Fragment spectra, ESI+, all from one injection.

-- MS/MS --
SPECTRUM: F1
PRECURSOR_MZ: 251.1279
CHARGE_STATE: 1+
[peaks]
149.023/100 <C8H5O3+>;
177.055/15 <C10H9O3+ loss of C4H10O>;
191.107/10 <C12H15O2+ loss of C2H4O2>;
219.101/10 <C13H15O3+ loss of CH4O>;
233.154/8;
149.096/8 <C10H13O+>;
163.112/8 <C11H15O+ loss of C3H4O3>;
177.091/5 <C11H13O2+ loss of C3H6O2>
-> C14H19O4+; most likely C14H18O4 as [M+H]+. No structure assigned. Retention time: 10.1 min.

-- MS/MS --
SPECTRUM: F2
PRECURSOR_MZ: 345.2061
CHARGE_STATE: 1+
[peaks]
277.216/100;
121.102/65 <C9H13+>;
95.086/64 <C7H11+>;
113.096/63 <C7H13O+>;
309.242/61;
139.112/51 <C9H15O+>;
85.102/50 <C6H13+>;
147.117/47 <C11H15+>;
345.207/41 <precursor>;
285.149/36 <C18H21O3+ loss of C3H8O>;
81.070/35 <C6H9+>;
149.096/34 <C10H13O+>;
295.227/34;
93.070/33 <C7H9+>;
107.086/32 <C8H11+>;
165.128/28 <C11H17O+>;
313.144/28;
185.118/25 <C10H17O3+>;
211.111/24;
133.101/24 <C10H13+>;
313.181/24 <C20H25O3+ loss of CH4O>;
285.185/23 <C19H25O2+ loss of C2H4O2>;
131.086/23 <C10H11+>;
119.086/22 <C9H11+>;
327.196/22 <C21H27O3+ loss of H2O>;
183.138/22 <C11H19O2+>;
253.122/20;
79.055/19 <C6H7+>
-> Composition C21H29O4+; not identified further. Retention time: 10.1 min.

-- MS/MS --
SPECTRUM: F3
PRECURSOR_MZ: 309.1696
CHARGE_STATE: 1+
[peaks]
221.117/100 <C13H17O3+ loss of C4H8O2>;
253.143/44 <C14H21O4+ loss of C3H4O>;
165.055/34 <C9H9O3+>;
277.170/30;
115.039/22 <C5H7O3+>;
193.123/14 <C12H17O2+>;
133.101/14 <C10H13+>;
175.112/10 <C12H15O+>;
121.101/10 <C9H13+>;
137.060/7 <C8H9O2+>;
107.086/7 <C8H11+>;
119.086/7 <C9H11+>;
235.112/6;
179.107/6 <C11H15O2+>;
95.086/5 <C7H11+>;
161.096/5 <C11H13O+>;
157.101/5 <C12H13+>;
147.118/5 <C11H15+>;
203.107/5 <C13H15O2+>;
85.029/5 <C4H5O2+>;
109.102/5 <C8H13+>;
217.123/5 <C14H17O2+ loss of C3H8O3>;
145.102/5 <C11H13+>;
189.128/4 <C13H17O+>;
171.118/4 <C13H15+>;
81.071/4 <C6H9+>;
291.196/4;
135.117/4 <C10H15+>
-> Composition C17H25O5+; not identified further. Retention time: 10.1 min.

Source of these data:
Source given for the study: environmental samples
MS platform: Q Exactive
Study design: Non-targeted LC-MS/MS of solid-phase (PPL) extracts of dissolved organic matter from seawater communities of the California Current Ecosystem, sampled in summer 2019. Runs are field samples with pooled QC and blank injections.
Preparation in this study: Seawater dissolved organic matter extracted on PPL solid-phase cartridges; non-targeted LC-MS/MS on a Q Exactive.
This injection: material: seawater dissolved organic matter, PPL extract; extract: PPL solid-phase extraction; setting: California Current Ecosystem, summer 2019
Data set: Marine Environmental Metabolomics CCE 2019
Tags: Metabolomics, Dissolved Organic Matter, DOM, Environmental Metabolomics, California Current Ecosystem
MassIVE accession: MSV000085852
